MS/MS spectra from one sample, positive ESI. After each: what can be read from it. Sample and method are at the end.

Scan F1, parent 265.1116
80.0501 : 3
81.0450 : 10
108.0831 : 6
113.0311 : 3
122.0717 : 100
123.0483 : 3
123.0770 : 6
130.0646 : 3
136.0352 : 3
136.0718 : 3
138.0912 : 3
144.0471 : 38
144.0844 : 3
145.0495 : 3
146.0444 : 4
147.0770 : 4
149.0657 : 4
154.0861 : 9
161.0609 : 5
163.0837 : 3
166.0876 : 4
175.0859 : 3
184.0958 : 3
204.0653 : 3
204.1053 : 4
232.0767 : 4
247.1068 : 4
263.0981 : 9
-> Composition C12H17N4OS+; not identified further. (p = 0.99). Observed at 45 s.
Annotated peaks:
  122.0717 = C6H8N3+
  81.0450 = C4H5N2+

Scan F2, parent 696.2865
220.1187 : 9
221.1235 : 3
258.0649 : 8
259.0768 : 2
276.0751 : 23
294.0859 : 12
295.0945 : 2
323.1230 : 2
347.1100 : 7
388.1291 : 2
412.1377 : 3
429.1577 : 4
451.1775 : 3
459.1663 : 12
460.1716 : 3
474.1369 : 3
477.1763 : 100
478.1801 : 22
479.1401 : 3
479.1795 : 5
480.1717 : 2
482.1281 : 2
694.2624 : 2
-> Not annotated. Observed at 45 s.

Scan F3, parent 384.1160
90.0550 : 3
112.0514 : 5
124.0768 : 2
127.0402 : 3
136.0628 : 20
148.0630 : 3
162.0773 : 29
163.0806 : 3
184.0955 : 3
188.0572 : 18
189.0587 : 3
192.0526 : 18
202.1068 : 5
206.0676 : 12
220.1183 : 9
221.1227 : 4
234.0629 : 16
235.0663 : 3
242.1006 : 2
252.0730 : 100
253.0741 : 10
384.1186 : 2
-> C14H17N5O8, [M+H]+: S-N6-succinyladenosine or an isomer (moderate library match). O=C(O)CC(Nc1ncnc2c1ncn2C1OC(CO)C(O)C1O)C(=O)O. Observed at 48 s.
Annotated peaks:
  384.1186 = C14H18N5O8+ precursor
  252.0730 = C9H10N5O4+
  234.0629 = C9H8N5O3+
  206.0676 = C8H8N5O2+
  192.0526 = C7H6N5O2+
  188.0572 = C8H6N5O+
  148.0630 = C6H6N5+
  136.0628 = C5H6N5+

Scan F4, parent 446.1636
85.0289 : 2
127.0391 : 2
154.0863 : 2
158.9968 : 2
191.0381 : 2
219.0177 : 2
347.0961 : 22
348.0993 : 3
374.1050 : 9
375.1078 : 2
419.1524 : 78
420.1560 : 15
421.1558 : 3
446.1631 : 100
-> Ion C17H29NNaO11+, likely [M+Na]+ of C17H29NO11; structure open. Likely class: Organooxygen compounds. (p = 0.97). Observed at 51 s.
Ranked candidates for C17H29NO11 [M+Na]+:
  36% Neolinustatin, CCC(C)(C#N)OC1OC(COC2OC(CO)C(O)C(O)C2O)C(O)C(O)C1O
  7% CCC(C)(C#N)OC1OC(C(O)C2OC(CO)C(O)C(O)C2O)C(O)C(O)C1O
  57% other
Annotated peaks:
  446.1631 = C17H29NNaO11+ precursor
  419.1524 = C16H28NaO11+
  347.0961 = C12H20NaO10+

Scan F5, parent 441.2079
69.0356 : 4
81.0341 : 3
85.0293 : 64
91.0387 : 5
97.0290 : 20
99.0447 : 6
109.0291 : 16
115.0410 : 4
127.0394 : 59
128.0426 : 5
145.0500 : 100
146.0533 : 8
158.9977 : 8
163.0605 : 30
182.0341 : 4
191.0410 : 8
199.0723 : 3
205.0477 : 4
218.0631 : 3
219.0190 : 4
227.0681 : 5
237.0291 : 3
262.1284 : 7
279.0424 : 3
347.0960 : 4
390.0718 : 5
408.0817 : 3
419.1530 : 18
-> Ion C17H33N2O11+, likely [M+NH4]+ of C17H29NO11; structure open. (p = 0.96). Observed at 51 s.
Ranked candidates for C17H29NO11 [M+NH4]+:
  15% Neolinustatin, CCC(C)(C#N)OC1OC(COC2OC(CO)C(O)C(O)C2O)C(O)C(O)C1O
  85% other
Annotated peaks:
  262.1284 = C11H20NO6+
  163.0605 = C6H11O5+
  145.0500 = C6H9O4+
  127.0394 = C6H7O3+
  109.0291 = C6H5O2+
  99.0447 = C5H7O2+
  97.0290 = C5H5O2+
  91.0387 = C3H7O3+
  85.0293 = C4H5O2+

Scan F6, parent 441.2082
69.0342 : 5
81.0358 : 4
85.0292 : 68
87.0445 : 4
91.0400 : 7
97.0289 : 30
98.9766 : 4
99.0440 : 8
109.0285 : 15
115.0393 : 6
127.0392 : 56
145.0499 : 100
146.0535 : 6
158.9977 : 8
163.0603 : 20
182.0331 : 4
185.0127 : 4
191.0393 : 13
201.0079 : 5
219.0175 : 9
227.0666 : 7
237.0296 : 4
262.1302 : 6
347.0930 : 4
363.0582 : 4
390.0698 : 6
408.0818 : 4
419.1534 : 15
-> Ion C17H33N2O11+, likely [M+NH4]+ of C17H29NO11; structure open. Likely class: Organooxygen compounds. (p = 0.96). Observed at 52 s.
Ranked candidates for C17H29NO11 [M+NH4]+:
  15% Neolinustatin, CCC(C)(C#N)OC1OC(COC2OC(CO)C(O)C(O)C2O)C(O)C(O)C1O
  85% other
Annotated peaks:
  262.1302 = C11H20NO6+
  227.0666 = C9H11N2O5+
  163.0603 = C6H11O5+
  145.0499 = C6H9O4+
  127.0392 = C6H7O3+
  115.0393 = C5H7O3+
  109.0285 = C6H5O2+
  99.0440 = C5H7O2+
  97.0289 = C5H5O2+
  91.0400 = C3H7O3+
  85.0292 = C4H5O2+
  69.0342 = C4H5O+

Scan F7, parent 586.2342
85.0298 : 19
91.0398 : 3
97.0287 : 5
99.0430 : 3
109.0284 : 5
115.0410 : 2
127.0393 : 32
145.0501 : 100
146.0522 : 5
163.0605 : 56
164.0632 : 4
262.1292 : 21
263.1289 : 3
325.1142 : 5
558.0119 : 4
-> Composition C23H40NO16+; not identified further. Likely class: Organooxygen compounds. (p = 0.99). Observed at 56 s.
Annotated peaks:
  325.1142 = C12H21O10+
  262.1292 = C11H20NO6+
  163.0605 = C6H11O5+
  145.0501 = C6H9O4+
  127.0393 = C6H7O3+
  109.0284 = C6H5O2+
  97.0287 = C5H5O2+

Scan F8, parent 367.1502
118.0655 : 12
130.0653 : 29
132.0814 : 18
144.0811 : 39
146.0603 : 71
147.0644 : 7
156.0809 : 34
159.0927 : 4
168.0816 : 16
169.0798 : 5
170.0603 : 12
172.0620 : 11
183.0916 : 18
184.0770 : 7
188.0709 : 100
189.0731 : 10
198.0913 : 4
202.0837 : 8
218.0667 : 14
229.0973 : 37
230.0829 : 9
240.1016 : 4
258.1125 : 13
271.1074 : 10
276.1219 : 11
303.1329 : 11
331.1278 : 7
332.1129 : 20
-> Level 2: 1-beta-D-Glucopyranosyl-L-tryptophan | C17H22N2O7 | [M+H]+ | NC(Cc1cn(C2OC(CO)C(O)C(O)C2O)c2ccccc12)C(=O)O. Observed at 58 s.
Annotated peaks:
  332.1129 = C17H18NO6+
  303.1329 = C13H21NO7+•
  258.1125 = C15H16NO3+
  229.0973 = C13H13N2O2+
  218.0667 = C8H12NO6+
  198.0913 = C13H12NO+
  188.0709 = C11H10NO2+
  184.0770 = C12H10NO+
  183.0916 = C12H11N2+
  170.0603 = C11H8NO+
  168.0816 = C12H10N+
  159.0927 = C10H11N2+ tryptophan immonium
  156.0809 = C11H10N+
  146.0603 = C9H8NO+
  144.0811 = C10H10N+
  132.0814 = C9H10N+
  130.0653 = C9H8N+ indolylmethyl (quinolinium)
  118.0655 = C8H8N+

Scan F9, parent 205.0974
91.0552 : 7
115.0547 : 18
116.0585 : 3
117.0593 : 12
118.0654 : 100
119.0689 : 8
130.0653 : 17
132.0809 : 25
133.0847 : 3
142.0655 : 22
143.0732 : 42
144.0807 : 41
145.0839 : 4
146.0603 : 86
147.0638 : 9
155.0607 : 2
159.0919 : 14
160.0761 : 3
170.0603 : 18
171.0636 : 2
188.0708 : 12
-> [M+H]+, C11H12N2O2, NC(Cc1c[nH]c2ccccc12)C(=O)O, Tryptophan [level 2]. Observed at 60 s.
Annotated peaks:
  188.0708 = C11H10NO2+
  170.0603 = C11H8NO+
  159.0919 = C10H11N2+ tryptophan immonium
  146.0603 = C9H8NO+
  144.0807 = C10H10N+
  143.0732 = C10H9N+•
  142.0655 = C10H8N+
  132.0809 = C9H10N+ (piece *Cc1c[nH]c2ccccc12)
  130.0653 = C9H8N+ indolylmethyl (quinolinium)
  118.0654 = C8H8N+ (piece *c1c[nH]c2ccccc12)
  115.0547 = C9H7+
  91.0552 = C7H7+

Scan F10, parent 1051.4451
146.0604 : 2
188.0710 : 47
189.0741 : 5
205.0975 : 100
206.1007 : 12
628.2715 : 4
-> Unknown. Observed at 61 s.

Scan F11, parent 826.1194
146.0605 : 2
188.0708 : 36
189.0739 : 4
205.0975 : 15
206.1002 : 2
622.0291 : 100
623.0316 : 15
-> Unassigned. Observed at 63 s.

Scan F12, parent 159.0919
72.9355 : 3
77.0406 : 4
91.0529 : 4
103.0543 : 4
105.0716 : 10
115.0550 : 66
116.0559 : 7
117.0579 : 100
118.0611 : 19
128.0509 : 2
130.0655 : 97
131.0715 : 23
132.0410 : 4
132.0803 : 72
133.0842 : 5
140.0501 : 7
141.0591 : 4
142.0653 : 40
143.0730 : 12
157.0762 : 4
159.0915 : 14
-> Ion C10H11N2+, likely [M+H]+ of C10H10N2; structure open. Likely class: Indoles and derivatives. (p = 0.94). Observed at 64 s.
Ranked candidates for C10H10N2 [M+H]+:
  39% 1,2,3,4-tetrahydropyrrolo[2,3-b]indole, c1ccc2c3c([nH]c2c1)NCC3
  10% 3-(aziridin-2-yl)-1H-indole, c1ccc2c(C3CN3)c[nH]c2c1
  6% 2-(1H-indol-3-yl)ethanimine, N=CCc1c[nH]c2ccccc12
  45% other
Annotated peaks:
  159.0915 = C10H11N2+ precursor
  143.0730 = C10H9N+•
  142.0653 = C10H8N+
  132.0803 = C9H10N+
  130.0655 = C9H8N+
  117.0579 = C8H7N+•
  115.0550 = C9H7+

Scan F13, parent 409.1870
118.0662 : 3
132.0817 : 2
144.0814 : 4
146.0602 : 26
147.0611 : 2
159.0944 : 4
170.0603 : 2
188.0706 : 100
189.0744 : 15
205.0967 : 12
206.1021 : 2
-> Composition C22H25N4O4+; not identified further. (p = 0.99). Observed at 69 s.
Ranked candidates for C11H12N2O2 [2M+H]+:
  30% Tryptophan, NC(Cc1c[nH]c2ccccc12)C(=O)O
  70% other
Annotated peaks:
  188.0706 = C11H10NO2+
  146.0602 = C9H8NO+
  144.0814 = C10H10N+

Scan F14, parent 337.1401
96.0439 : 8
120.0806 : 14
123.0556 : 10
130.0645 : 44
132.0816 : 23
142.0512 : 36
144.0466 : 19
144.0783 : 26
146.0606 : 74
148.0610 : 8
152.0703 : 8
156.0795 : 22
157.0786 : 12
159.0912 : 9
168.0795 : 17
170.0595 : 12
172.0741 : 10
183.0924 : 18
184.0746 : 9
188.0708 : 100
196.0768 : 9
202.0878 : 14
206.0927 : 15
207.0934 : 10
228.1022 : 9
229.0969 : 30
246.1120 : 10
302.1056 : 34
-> Ion C16H21N2O6+, likely [M+H]+ of C16H20N2O6; structure open. (p = 0.94). Observed at 71 s.
Ranked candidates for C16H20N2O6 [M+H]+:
  11% NC(Cc1cn(C2OCC(O)C(O)C2O)c2ccccc12)C(=O)O
  9% NC(Cc1cn(C2OC(CO)C(O)C2O)c2ccccc12)C(=O)O (in silico)
  8% O=C(O)C1Cc2c([nH]c3ccccc23)C(C(O)C(O)C(O)CO)N1
  7% NC(Cc1c(C2OCC(O)C(O)C2O)[nH]c2ccccc12)C(=O)O
  65% other
Annotated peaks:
  229.0969 = C13H13N2O2+
  228.1022 = C14H14NO2+
  202.0878 = C12H12NO2+
  196.0768 = C13H10NO+
  188.0708 = C11H10NO2+
  183.0924 = C12H11N2+
  168.0795 = C9H12O3+•
  159.0912 = C10H11N2+
  152.0703 = C8H10NO2+
  148.0610 = C5H10NO4+
  146.0606 = C9H8NO+
  142.0512 = C6H8NO3+
  132.0816 = C9H10N+
  123.0556 = C6H7N2O+
  120.0806 = C8H10N+
  96.0439 = C5H6NO+

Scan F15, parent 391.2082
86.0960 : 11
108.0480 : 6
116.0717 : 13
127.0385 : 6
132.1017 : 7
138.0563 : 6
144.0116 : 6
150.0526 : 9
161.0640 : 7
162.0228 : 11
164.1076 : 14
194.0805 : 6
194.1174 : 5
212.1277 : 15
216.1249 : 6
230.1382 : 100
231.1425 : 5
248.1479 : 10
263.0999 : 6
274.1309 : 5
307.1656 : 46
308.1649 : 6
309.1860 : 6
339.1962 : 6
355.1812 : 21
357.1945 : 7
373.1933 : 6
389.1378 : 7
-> Not annotated. Observed at 90 s.

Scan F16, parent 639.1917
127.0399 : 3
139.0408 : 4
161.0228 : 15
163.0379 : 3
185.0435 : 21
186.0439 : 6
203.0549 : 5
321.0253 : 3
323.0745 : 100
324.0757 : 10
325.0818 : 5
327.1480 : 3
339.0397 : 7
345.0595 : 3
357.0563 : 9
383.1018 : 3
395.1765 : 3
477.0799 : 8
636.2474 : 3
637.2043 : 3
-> No confident match or formula. Observed at 97 s.

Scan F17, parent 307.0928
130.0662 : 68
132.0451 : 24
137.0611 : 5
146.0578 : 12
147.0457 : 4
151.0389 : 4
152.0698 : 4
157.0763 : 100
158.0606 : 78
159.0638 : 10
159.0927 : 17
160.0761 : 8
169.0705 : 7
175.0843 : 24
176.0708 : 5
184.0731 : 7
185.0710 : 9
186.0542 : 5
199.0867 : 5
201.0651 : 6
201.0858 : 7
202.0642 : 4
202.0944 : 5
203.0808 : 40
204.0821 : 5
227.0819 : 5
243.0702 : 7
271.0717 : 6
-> Ion C14H15N2O6+, likely [M+H]+ of C14H14N2O6; structure open. (p = 0.91). Observed at 136 s.
Annotated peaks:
  271.0717 = C14H11N2O4+
  227.0819 = C13H11N2O2+
  199.0867 = C12H11N2O+
  185.0710 = C11H9N2O+
  176.0708 = C10H10NO2+
  160.0761 = C10H10NO+
  159.0927 = C10H11N2+
  158.0606 = C10H8NO+
  157.0763 = C10H9N2+
  151.0389 = C8H7O3+
  132.0451 = C8H6NO+
  130.0662 = C9H8N+

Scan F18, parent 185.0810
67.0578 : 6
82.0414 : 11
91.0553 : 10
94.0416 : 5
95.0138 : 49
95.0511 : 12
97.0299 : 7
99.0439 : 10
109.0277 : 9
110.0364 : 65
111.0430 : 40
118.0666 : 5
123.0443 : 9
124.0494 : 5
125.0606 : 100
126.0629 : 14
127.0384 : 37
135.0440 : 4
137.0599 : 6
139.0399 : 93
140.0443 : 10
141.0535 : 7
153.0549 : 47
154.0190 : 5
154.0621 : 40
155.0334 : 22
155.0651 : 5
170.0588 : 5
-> Ion C9H13O4+, likely [M+H]+ of C9H12O4; structure open. (p = 0.99). Observed at 147 s.
Ranked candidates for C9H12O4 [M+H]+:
  38% 3,4,5-Trimethoxyphenol, COc1cc(O)cc(OC)c1OC
  6% 2,4,5-trimethoxyphenol, COc1cc(OC)c(OC)cc1O
  6% 2,3,5-trimethoxyphenol, COc1cc(O)c(OC)c(OC)c1
  50% other
Annotated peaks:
  155.0334 = C7H7O4+
  154.0621 = C8H10O3+•
  153.0549 = C8H9O3+
  139.0399 = C7H7O3+
  137.0599 = C8H9O2+
  135.0440 = C8H7O2+
  127.0384 = C6H7O3+
  125.0606 = C7H9O2+
  123.0443 = C7H7O2+
  110.0364 = C6H6O2+•
  99.0439 = C5H7O2+
  95.0138 = C5H3O2+
  91.0553 = C7H7+

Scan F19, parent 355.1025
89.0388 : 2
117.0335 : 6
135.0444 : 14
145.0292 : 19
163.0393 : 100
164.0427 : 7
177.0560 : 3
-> C16H18O9, seen as [M+H]+. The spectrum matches Chlorogenic Acid, O=C(C=Cc1ccc(O)c(O)c1)OC1CC(O)(C(=O)O)CC(O)C1O (MSI level 2). Ambiguous: Cryptochlorogenic acid (O=C(C=Cc1ccc(O)c(O)c1)OC1C(O)CC(O)(C(=O)O)CC1O) fits too. Observed at 150 s.
Annotated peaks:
  163.0393 = C9H7O3+
  145.0292 = C9H5O2+
  135.0444 = C8H7O2+
  117.0335 = C8H5O+
  89.0388 = C7H5+

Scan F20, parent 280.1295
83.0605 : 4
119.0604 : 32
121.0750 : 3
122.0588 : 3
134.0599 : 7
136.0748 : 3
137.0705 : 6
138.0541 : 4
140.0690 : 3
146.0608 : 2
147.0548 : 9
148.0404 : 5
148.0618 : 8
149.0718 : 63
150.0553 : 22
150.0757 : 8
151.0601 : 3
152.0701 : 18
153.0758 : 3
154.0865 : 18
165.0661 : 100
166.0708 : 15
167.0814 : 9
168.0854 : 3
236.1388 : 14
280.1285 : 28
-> Composition C13H18N3O4+; not identified further. (p = 0.93). Observed at 156 s.
Ranked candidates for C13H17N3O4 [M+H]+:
  12% Cc1ncc(CO)c(C=NN2CCCC2C(=O)O)c1O (in silico)
  88% other
Annotated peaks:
  280.1285 = C13H18N3O4+ precursor
  167.0814 = C8H11N2O2+
  165.0661 = C8H9N2O2+
  154.0865 = C8H12NO2+
  152.0701 = C8H10NO2+
  150.0553 = C8H8NO2+
  149.0718 = C8H9N2O+
  148.0618 = C5H10NO4+
  148.0404 = C8H6NO2+
  147.0548 = C8H7N2O+
  137.0705 = C7H9N2O+
  134.0599 = C8H8NO+
  119.0604 = C7H7N2+

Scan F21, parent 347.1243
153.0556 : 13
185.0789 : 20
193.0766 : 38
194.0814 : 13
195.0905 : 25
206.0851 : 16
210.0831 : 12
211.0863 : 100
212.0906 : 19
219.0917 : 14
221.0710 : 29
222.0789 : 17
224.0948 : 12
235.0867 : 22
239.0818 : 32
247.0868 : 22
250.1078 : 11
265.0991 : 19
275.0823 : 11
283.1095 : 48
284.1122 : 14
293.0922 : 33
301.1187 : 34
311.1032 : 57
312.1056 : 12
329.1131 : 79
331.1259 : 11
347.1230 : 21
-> Ion C17H19N2O6+, likely [M+H]+ of C17H18N2O6; structure open. (p = 0.93). Observed at 159 s.
Annotated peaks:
  347.1230 = C17H19N2O6+ precursor
  311.1032 = C17H15N2O4+
  301.1187 = C16H17N2O4+
  293.0922 = C17H13N2O3+
  283.1095 = C16H15N2O3+
  275.0823 = C17H11N2O2+
  250.1078 = C13H16NO4+
  247.0868 = C16H11N2O+
  239.0818 = C14H11N2O2+
  235.0867 = C15H11N2O+
  224.0948 = C14H12N2O+•
  222.0789 = C14H10N2O+•
  221.0710 = C14H9N2O+
  219.0917 = C15H11N2+
  211.0863 = C13H11N2O+
  206.0851 = C14H10N2+•
  195.0905 = C10H13NO3+•
  193.0766 = C13H9N2+
  153.0556 = C8H9O3+

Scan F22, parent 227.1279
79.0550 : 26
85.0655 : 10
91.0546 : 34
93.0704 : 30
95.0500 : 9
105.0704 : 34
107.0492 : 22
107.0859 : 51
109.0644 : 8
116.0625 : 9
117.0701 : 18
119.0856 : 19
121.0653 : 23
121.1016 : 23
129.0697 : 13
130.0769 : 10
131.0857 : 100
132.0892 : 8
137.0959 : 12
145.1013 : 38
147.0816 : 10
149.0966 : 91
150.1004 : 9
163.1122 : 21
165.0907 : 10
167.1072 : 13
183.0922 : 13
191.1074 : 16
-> [M+H]+ of 12-hydroxyjasmonic acid (C12H18O4); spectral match. O=C(O)CC1CCC(=O)C1CC=CCCO. Observed at 164 s.
Annotated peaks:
  191.1074 = C12H15O2+
  167.1072 = C10H15O2+ (piece *C1CCC(=O)C1CC=CCCO)
  165.0907 = C10H13O2+
  163.1122 = C11H15O+
  149.0966 = C10H13O+
  147.0816 = C10H11O+
  145.1013 = C11H13+
  137.0959 = C9H13O+
  131.0857 = C10H11+
  129.0697 = C10H9+
  121.1016 = C9H13+
  121.0653 = C8H9O+
  119.0856 = C9H11+
  117.0701 = C9H9+
  109.0644 = C7H9O+
  107.0859 = C8H11+
  107.0492 = C7H7O+
  105.0704 = C8H9+
  95.0500 = C6H7O+
  93.0704 = C7H9+
  91.0546 = C7H7+
  85.0655 = C5H9O+ (piece *CC=CCCO)
  79.0550 = C6H7+

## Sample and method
Organism listed for the study: Rhinoceros
Mass spectrometer: maXis
Preparation in this study: Serum extracted with methanol; C18 reversed-phase UHPLC on Bruker maXis Q-TOF, positive mode LC-MS/MS.
Project: SD Zoo - Rhino serum - 2020
